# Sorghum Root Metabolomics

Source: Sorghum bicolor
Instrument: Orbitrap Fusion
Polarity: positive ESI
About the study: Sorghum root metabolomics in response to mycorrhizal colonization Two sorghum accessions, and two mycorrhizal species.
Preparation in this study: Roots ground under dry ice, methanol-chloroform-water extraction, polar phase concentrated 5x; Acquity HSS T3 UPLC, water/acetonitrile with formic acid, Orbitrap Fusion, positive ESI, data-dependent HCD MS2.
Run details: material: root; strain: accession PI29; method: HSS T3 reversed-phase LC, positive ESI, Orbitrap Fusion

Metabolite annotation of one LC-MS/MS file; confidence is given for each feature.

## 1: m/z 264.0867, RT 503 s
81.070 <7>[C6H9+ (loss of C7H5NO5)] 86.058 <4> 88.039 <6>[C3H6NO2+ (loss of C10H8O3)] 91.054 <15>[C7H7+ (loss of C6H7NO5)] 93.069 <47>[C7H9+ (loss of C6H5NO5)] 95.049 <12>[C6H7O+ (loss of C7H7NO4)] 107.049 <29>[C7H7O+ (loss of C6H7NO4)] 121.064 <100>[C8H9O+ (loss of C5H5NO4)] 149.059 <27>[C9H9O2+ (loss of C4H5NO3)] 176.070 <4>
-> Composition C13H14NO5+; not identified further.

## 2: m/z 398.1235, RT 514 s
283.060 <61>[C16H11O5+ (loss of C5H9NO2)] 285.075 <35>[C16H13O5+ (loss of C5H7NO2)] 297.076 <45>[C17H13O5+ (loss of C4H7NO2)] 309.076 <77>[C18H13O5+ (loss of C3H7NO2)] 336.123 <59>[C20H18NO4+ (loss of CH2O3)] 337.107 <57> 352.118 <23> 353.102 <100>[C20H17O6+ (loss of CH3NO)] 354.133 <37>[C20H20NO5+ (loss of CO2)] 398.123 <63>[precursor]
-> Composition C21H20NO7+; not identified further.

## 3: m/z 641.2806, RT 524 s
97.028 <6>[C5H5O2+] 109.028 <19>[C6H5O2+] 127.039 <31>[C6H7O3+] 149.096 <9>[C10H13O+] 151.039 <100>[C8H7O3+] 163.148 <6>[C12H19+] 173.132 <6>[C13H17+] 191.143 <14>[C13H19O+] 209.154 <9>[C13H21O2+] 253.071 <13>
-> Composition C31H45O14+; not identified further. This ion alone may not settle the call.

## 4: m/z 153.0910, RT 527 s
83.049 <19>[C5H7O+ (loss of C4H6O)] 91.054 <100>[C7H7+ (loss of C2H6O2)] 93.069 <28>[C7H9+ (loss of C2H4O2)] 95.049 <53>[C6H7O+ (loss of C3H6O)] 105.069 <45>[C8H9+ (loss of CH4O2)] 107.049 <24>[C7H7O+ (loss of C2H6O)] 107.085 <38>[C8H11+ (loss of CH2O2)] 109.064 <30>[C7H9O+ (loss of C2H4O)] 111.043 <21>[C6H7O2+ (loss of C3H6)] 135.080 <23>[C9H11O+ (loss of H2O)]
-> Composition C9H13O2+; not identified further.

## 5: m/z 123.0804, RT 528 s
81.070 <10>[C6H9+ (loss of C2H2O)] 91.054 <9>[C7H7+ (loss of CH4O)] 95.049 <86>[C6H7O+ (loss of C2H4)] 95.085 <29>[C7H11+ (loss of CO)] 105.044 <18> 105.069 <23>[C8H9+ (loss of H2O)] 107.049 <36>[C7H7O+ (loss of CH4)] 108.057 <100>[C7H8O+•] 121.065 <15> 123.080 <65>[precursor]
-> Composition C8H11O+; not identified further.
